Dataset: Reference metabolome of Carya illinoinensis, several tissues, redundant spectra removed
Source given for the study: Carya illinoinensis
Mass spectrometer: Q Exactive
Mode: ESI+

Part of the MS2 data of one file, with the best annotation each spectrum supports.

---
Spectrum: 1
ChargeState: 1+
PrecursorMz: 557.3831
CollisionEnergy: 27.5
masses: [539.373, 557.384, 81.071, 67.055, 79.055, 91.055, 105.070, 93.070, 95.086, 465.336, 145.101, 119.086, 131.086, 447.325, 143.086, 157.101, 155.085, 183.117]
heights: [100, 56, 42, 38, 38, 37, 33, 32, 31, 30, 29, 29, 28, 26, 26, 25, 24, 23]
label: ["C34H51O5+ loss of H2O", "precursor", "C6H9+", "C5H7+", "C6H7+", "C7H7+", "C8H9+", "C7H9+", "C7H11+", "C31H45O3+ loss of C3H8O3", "C11H13+", "C9H11+", "C10H11+", "C31H43O2+", "C11H11+", "C12H13+", "C12H11+", "C14H15+"]
Result: Ion formula C34H53O6+; adduct and structure open.

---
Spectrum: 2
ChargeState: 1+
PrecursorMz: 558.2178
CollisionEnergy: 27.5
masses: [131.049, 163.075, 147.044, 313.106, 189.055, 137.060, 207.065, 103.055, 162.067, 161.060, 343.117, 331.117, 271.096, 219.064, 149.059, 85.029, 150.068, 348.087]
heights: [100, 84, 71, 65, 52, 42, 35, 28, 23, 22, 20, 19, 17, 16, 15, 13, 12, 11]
label: ["C9H7O+", "C10H11O2+", "C9H7O2+", null, "C11H9O3+", "C8H9O2+", "C11H11O4+", "C8H7+", "C10H10O2+•", "C10H9O2+", null, "C18H19O6+", "C16H15O4+", null, "C9H9O2+", "C4H5O2+", "C9H10O2+•", null]
Result: C25H36NO13+; most likely C25H32O13 as [M+NH4]+. No structure assigned.

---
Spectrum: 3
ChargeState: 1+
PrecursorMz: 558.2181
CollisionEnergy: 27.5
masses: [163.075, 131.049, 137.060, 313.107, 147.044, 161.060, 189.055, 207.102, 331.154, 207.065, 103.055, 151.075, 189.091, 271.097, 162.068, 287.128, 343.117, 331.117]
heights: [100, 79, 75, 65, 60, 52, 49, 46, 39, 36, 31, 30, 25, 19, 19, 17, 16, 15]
label: ["C10H11O2+", "C9H7O+", "C8H9O2+", null, "C9H7O2+", "C10H9O2+", "C11H9O3+", "C12H15O3+", "C19H23O5+", "C11H11O4+", "C8H7+", "C9H11O2+", "C12H13O2+", "C16H15O4+", "C10H10O2+•", "C17H19O4+", null, "C18H19O6+"]
Result: C25H36NO13+; most likely C25H32O13 as [M+NH4]+. No structure assigned.

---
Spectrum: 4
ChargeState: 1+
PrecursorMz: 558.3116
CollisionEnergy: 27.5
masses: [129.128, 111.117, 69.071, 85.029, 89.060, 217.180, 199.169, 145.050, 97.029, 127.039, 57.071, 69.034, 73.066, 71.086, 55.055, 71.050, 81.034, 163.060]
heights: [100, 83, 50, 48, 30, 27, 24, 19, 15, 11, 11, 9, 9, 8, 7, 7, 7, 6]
label: ["C8H17O+", "C8H15+", "C5H9+", "C4H5O2+", "C4H9O2+", "C12H25O3+", "C12H23O2+", "C6H9O4+", "C5H5O2+", "C6H7O3+", "C4H9+", "C4H5O+", "C4H9O+", "C5H11+", "C4H7+", "C4H7O+", "C5H5O+", "C6H11O5+"]
Result: C24H48NO13+; most likely C24H44O13 as [M+NH4]+. No structure assigned. Likely class: Fatty Acyls.

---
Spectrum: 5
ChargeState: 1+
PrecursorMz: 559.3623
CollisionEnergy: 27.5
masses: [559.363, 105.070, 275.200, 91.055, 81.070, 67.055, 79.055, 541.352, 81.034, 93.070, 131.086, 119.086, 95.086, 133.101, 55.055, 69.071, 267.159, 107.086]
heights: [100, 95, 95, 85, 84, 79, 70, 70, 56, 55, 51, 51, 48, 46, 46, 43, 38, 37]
label: ["precursor", "C8H9+", "C18H27O2+", "C7H7+", "C6H9+", "C5H7+", "C6H7+", "C33H49O6+ loss of H2O", "C5H5O+", "C7H9+", "C10H11+", "C9H11+", "C7H11+", "C10H13+", "C4H7+", "C5H9+", "C15H23O4+", "C8H11+"]
Result: Ion formula probably C33H51O7+.

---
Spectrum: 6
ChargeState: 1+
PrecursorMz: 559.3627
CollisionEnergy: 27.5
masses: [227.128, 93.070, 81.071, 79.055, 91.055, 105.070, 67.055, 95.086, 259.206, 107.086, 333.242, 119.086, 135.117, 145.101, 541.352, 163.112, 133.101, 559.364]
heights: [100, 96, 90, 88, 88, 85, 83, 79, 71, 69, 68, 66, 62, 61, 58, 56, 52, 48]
label: ["C12H19O4+", "C7H9+", "C6H9+", "C6H7+", "C7H7+", "C8H9+", "C5H7+", "C7H11+", "C18H27O+", "C8H11+", "C21H33O3+", "C9H11+", "C10H15+", "C11H13+", "C33H49O6+ loss of H2O", "C11H15O+", "C10H13+", "precursor"]
Result: Ion formula C33H51O7+; adduct and structure open.

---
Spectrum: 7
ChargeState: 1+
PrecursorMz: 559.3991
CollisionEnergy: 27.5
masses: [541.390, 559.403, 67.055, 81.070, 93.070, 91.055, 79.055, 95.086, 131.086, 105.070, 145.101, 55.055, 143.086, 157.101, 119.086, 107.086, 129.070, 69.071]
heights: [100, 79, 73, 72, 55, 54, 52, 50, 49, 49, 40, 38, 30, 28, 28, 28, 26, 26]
label: ["C34H53O5+ loss of H2O", "precursor", "C5H7+", "C6H9+", "C7H9+", "C7H7+", "C6H7+", "C7H11+", "C10H11+", "C8H9+", "C11H13+", "C4H7+", "C11H11+", "C12H13+", "C9H11+", "C8H11+", "C10H9+", "C5H9+"]
Result: Ion formula C34H55O6+; adduct and structure open.

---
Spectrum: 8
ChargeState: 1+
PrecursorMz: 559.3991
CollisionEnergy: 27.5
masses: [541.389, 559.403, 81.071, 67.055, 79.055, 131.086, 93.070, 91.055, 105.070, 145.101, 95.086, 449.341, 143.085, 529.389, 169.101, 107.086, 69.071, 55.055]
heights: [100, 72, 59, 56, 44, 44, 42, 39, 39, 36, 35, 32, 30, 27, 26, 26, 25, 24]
label: ["C34H53O5+ loss of H2O", "precursor", "C6H9+", "C5H7+", "C6H7+", "C10H11+", "C7H9+", "C7H7+", "C8H9+", "C11H13+", "C7H11+", "C31H45O2+", "C11H11+", "C33H53O5+ loss of CH2O", "C13H13+", "C8H11+", "C5H9+", "C4H7+"]
Result: Ion formula C34H55O6+; adduct and structure open.

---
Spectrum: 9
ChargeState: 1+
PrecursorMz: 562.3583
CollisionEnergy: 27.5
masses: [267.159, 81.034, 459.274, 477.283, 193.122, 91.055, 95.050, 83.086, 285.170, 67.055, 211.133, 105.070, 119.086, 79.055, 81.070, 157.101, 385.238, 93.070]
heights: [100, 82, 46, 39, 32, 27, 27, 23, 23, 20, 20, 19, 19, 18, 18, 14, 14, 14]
label: ["C15H23O4+", "C5H5O+", "C27H39O6+", null, "C12H17O2+", "C7H7+", "C6H7O+", "C6H11+", "C15H25O5+", "C5H7+", "C12H19O3+", "C8H9+", "C9H11+", "C6H7+", "C6H9+", "C12H13+", null, "C7H9+"]
Result: C28H52NO10+; most likely C28H48O10 as [M+NH4]+. No structure assigned.

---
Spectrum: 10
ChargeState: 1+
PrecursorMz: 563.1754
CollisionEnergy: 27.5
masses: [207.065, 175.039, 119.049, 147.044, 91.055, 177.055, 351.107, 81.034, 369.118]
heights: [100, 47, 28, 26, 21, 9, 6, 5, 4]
label: ["C11H11O4+", "C10H7O3+", "C8H7O+", "C9H7O2+", "C7H7+", "C10H9O3+", "C17H19O8+", "C5H5O+", "C17H21O9+"]
Result: C27H31O13+; most likely C27H30O13 as [M+H]+. No structure assigned.

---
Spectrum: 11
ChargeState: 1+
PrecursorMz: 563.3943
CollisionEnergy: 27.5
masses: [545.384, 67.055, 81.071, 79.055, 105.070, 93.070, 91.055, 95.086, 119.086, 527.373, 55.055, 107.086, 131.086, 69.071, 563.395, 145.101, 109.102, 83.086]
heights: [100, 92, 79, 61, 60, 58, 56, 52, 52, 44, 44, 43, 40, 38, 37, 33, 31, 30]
label: ["C33H53O6+ loss of H2O", "C5H7+", "C6H9+", "C6H7+", "C8H9+", "C7H9+", "C7H7+", "C7H11+", "C9H11+", "C33H51O5+ loss of 2 H2O", "C4H7+", "C8H11+", "C10H11+", "C5H9+", "precursor", "C11H13+", "C8H13+", "C6H11+"]
Result: Ion formula C33H55O7+; adduct and structure open.

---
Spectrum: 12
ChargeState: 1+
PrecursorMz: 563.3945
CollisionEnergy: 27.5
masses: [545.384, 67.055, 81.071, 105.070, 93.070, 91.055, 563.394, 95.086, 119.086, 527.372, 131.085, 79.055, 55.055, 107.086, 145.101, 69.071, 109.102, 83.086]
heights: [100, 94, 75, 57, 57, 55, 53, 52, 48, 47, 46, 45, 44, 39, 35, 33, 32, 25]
label: ["C33H53O6+ loss of H2O", "C5H7+", "C6H9+", "C8H9+", "C7H9+", "C7H7+", "precursor", "C7H11+", "C9H11+", null, "C10H11+", "C6H7+", "C4H7+", "C8H11+", "C11H13+", "C5H9+", "C8H13+", "C6H11+"]
Result: Ion formula C33H55O7+; adduct and structure open.

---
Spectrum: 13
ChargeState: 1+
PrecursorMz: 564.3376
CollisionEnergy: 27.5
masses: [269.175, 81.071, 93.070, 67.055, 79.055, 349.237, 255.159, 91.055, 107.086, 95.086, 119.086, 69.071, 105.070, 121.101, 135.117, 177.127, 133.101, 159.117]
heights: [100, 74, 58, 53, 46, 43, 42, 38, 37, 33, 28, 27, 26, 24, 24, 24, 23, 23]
label: ["C15H25O4+", "C6H9+", "C7H9+", "C5H7+", "C6H7+", null, "C14H23O4+", "C7H7+", "C8H11+", "C7H11+", "C9H11+", "C5H9+", "C8H9+", "C9H13+", "C10H15+", "C12H17O+", "C10H13+", "C12H15+"]
Result: C27H50NO11+; most likely C27H46O11 as [M+NH4]+. No structure assigned.

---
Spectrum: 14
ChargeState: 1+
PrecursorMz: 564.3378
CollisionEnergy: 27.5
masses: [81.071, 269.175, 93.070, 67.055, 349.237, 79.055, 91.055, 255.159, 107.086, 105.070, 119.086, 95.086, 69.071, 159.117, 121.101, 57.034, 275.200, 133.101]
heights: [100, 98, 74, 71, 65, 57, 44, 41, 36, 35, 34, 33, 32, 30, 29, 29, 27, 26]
label: ["C6H9+", "C15H25O4+", "C7H9+", "C5H7+", null, "C6H7+", "C7H7+", "C14H23O4+", "C8H11+", "C8H9+", "C9H11+", "C7H11+", "C5H9+", "C12H15+", "C9H13+", "C3H5O+", "C18H27O2+", "C10H13+"]
Result: C27H50NO11+; most likely C27H46O11 as [M+NH4]+. No structure assigned.

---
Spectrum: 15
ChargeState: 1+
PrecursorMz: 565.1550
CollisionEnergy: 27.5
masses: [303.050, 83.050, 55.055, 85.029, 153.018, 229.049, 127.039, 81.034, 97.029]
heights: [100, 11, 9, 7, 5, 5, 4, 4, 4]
label: ["C15H11O7+", "C5H7O+", "C4H7+", "C4H5O2+", "C7H5O4+", "C13H9O4+", "C6H7O3+", "C5H5O+", "C5H5O2+"]
Result: Ion formula C26H29O14+; adduct and structure open. Likely class: Flavonoids.

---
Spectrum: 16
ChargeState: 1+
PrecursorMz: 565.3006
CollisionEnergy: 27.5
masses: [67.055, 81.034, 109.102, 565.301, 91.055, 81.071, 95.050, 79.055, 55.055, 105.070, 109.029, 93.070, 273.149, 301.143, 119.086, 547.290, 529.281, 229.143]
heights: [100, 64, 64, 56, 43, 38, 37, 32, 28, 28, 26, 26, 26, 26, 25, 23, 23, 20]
label: ["C5H7+", "C5H5O+", "C8H13+", "precursor", "C7H7+", "C6H9+", "C6H7O+", "C6H7+", "C4H7+", "C8H9+", "C6H5O2+", "C7H9+", "C17H21O3+", "C18H21O4+", "C9H11+", "C30H43O9+ loss of H2O", "C30H41O8+ loss of 2 H2O", "C12H21O4+"]
Result: Ion formula C30H45O10+; adduct and structure open.

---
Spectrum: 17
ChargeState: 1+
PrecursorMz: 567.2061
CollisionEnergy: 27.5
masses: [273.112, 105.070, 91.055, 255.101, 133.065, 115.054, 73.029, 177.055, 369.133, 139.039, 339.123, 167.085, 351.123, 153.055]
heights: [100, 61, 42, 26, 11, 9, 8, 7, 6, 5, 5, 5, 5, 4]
label: ["C16H17O4+", "C8H9+", "C7H7+", "C16H15O3+", "C9H9O+", "C9H7+", "C3H5O2+", "C10H9O3+", "C21H21O6+", "C7H7O3+", "C20H19O5+", "C13H11+", null, "C8H9O3+"]
Result: Ion formula C27H35O13+; adduct and structure open.

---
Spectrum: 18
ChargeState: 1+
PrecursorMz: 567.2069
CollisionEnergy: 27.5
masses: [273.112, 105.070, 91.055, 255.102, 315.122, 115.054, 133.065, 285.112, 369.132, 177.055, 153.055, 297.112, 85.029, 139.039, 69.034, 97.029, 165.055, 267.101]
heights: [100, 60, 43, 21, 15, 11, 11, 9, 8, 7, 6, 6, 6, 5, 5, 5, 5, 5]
label: ["C16H17O4+", "C8H9+", "C7H7+", "C16H15O3+", "C18H19O5+", "C9H7+", "C9H9O+", "C17H17O4+", null, "C10H9O3+", "C8H9O3+", "C18H17O4+", "C4H5O2+", "C7H7O3+", "C4H5O+", "C5H5O2+", "C9H9O3+", "C17H15O3+"]
Result: C27H35O13+; most likely C27H34O13 as [M+H]+. No structure assigned.

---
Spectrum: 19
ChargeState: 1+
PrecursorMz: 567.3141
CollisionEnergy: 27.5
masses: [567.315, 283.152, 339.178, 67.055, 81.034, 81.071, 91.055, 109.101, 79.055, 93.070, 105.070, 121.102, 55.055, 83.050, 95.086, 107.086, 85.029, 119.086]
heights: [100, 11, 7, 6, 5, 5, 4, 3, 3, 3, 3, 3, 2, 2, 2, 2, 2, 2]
label: ["precursor", "C13H24NaO5+", "C16H28NaO6+", "C5H7+", "C5H5O+", "C6H9+", "C7H7+", "C8H13+", "C6H7+", "C7H9+", "C8H9+", "C9H13+", "C4H7+", "C5H7O+", "C7H11+", "C8H11+", "C4H5O2+", "C9H11+"]
Result: C28H48NaO10+; most likely C28H48O10 as [M+Na]+. No structure assigned.

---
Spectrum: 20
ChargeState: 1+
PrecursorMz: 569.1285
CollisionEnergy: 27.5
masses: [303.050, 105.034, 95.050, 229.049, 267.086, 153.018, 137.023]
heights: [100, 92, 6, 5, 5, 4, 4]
label: ["C15H11O7+", "C7H5O+", "C6H7O+", "C13H9O4+", "C13H15O6+", "C7H5O4+", "C7H5O3+"]
Result: Ion formula C28H25O13+; adduct and structure open. Likely class: Flavonoids.

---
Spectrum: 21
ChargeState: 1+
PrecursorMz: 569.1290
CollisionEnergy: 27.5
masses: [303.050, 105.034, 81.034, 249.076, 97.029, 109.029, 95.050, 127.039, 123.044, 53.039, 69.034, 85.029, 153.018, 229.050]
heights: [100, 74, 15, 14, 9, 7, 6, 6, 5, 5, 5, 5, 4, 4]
label: ["C15H11O7+", "C7H5O+", "C5H5O+", "C13H13O5+", "C5H5O2+", "C6H5O2+", "C6H7O+", "C6H7O3+", "C7H7O2+", "C4H5+", "C4H5O+", "C4H5O2+", "C7H5O4+", "C13H9O4+"]
Result: Ion formula C28H25O13+; adduct and structure open. Likely class: Flavonoids.

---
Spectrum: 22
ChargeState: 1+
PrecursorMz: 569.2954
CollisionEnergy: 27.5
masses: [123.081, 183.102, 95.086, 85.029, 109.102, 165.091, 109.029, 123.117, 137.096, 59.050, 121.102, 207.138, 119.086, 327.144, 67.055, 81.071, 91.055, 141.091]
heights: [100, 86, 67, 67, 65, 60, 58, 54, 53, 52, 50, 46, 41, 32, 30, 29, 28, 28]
label: ["C8H11O+", "C10H15O3+", "C7H11+", "C4H5O2+", "C8H13+", "C10H13O2+", "C6H5O2+", "C9H15+", "C9H13O+", "C3H7O+", "C9H13+", "C13H19O2+", "C9H11+", "C16H23O7+", "C5H7+", "C6H9+", "C7H7+", "C8H13O2+"]
Result: Ion formula C29H45O11+; adduct and structure open.

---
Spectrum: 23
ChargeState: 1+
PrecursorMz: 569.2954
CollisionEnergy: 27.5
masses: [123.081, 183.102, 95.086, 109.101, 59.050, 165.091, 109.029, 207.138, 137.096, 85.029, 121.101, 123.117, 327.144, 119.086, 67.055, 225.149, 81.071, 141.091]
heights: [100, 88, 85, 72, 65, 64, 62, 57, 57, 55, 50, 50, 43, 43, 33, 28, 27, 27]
label: ["C8H11O+", "C10H15O3+", "C7H11+", "C8H13+", "C3H7O+", "C10H13O2+", "C6H5O2+", "C13H19O2+", "C9H13O+", "C4H5O2+", "C9H13+", "C9H15+", "C16H23O7+", "C9H11+", "C5H7+", "C13H21O3+", "C6H9+", "C8H13O2+"]
Result: Ion formula C29H45O11+; adduct and structure open.

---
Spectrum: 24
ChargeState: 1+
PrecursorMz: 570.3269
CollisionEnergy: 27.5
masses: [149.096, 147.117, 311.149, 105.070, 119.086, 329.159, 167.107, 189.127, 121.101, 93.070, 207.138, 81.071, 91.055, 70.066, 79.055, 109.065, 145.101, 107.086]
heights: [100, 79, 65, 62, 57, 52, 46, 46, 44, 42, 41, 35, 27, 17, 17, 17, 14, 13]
label: ["C10H13O+", "C11H15+", "C16H23O6+", "C8H9+", "C9H11+", "C16H25O7+", "C10H15O2+", "C13H17O+", "C9H13+", "C7H9+", "C13H19O2+", "C6H9+", "C7H7+", null, "C6H7+", "C7H9O+", "C11H13+", "C8H11+"]
Result: C29H48NO10+; most likely C29H44O10 as [M+NH4]+. No structure assigned.

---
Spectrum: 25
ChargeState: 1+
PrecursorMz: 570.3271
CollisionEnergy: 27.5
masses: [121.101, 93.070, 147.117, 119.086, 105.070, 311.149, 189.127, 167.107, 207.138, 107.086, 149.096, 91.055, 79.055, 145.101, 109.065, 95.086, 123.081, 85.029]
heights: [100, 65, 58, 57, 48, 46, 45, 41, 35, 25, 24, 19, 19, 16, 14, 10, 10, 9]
label: ["C9H13+", "C7H9+", "C11H15+", "C9H11+", "C8H9+", "C16H23O6+", "C13H17O+", "C10H15O2+", "C13H19O2+", "C8H11+", "C10H13O+", "C7H7+", "C6H7+", "C11H13+", "C7H9O+", "C7H11+", "C8H11O+", "C4H5O2+"]
Result: C29H48NO10+; most likely C29H44O10 as [M+NH4]+. No structure assigned.

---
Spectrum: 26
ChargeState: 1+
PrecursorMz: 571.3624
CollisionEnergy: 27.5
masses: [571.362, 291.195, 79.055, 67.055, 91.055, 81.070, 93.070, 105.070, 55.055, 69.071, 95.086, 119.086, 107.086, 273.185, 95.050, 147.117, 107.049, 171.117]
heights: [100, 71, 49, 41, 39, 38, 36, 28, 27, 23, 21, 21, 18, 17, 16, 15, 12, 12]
label: ["precursor", "C18H27O3+", "C6H7+", "C5H7+", "C7H7+", "C6H9+", "C7H9+", "C8H9+", "C4H7+", "C5H9+", "C7H11+", "C9H11+", "C8H11+", "C18H25O2+", "C6H7O+", "C11H15+", "C7H7O+", "C13H15+"]
Result: Ion formula C34H51O7+; adduct and structure open.

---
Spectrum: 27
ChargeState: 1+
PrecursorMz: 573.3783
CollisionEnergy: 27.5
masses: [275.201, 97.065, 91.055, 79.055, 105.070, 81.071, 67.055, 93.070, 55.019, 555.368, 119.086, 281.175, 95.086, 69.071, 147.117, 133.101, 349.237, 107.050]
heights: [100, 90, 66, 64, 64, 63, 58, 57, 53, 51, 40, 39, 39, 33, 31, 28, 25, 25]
label: ["C18H27O2+", "C6H9O+", "C7H7+", "C6H7+", "C8H9+", "C6H9+", "C5H7+", "C7H9+", "C3H3O+", "C34H51O6+ loss of H2O", "C9H11+", "C16H25O4+", "C7H11+", "C5H9+", "C11H15+", "C10H13+", "C21H33O4+", "C7H7O+"]
Result: Ion formula C34H53O7+; adduct and structure open.

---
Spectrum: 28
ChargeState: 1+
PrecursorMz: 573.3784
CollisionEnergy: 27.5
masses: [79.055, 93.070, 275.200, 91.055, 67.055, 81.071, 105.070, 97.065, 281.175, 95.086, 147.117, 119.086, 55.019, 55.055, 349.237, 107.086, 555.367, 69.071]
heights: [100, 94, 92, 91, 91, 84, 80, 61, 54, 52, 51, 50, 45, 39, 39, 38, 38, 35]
label: ["C6H7+", "C7H9+", "C18H27O2+", "C7H7+", "C5H7+", "C6H9+", "C8H9+", "C6H9O+", "C16H25O4+", "C7H11+", "C11H15+", "C9H11+", "C3H3O+", "C4H7+", "C21H33O4+", "C8H11+", "C34H51O6+ loss of H2O", "C5H9+"]
Result: Ion formula C34H53O7+; adduct and structure open.

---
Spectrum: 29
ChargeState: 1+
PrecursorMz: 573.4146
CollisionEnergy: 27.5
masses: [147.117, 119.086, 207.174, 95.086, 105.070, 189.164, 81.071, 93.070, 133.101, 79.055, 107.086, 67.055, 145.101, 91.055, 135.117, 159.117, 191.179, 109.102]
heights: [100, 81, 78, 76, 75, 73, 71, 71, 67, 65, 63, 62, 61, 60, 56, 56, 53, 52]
label: ["C11H15+", "C9H11+", "C14H23O+", "C7H11+", "C8H9+", "C14H21+", "C6H9+", "C7H9+", "C10H13+", "C6H7+", "C8H11+", "C5H7+", "C11H13+", "C7H7+", "C10H15+", "C12H15+", "C14H23+", "C8H13+"]
Result: Ion formula C35H57O6+; adduct and structure open.
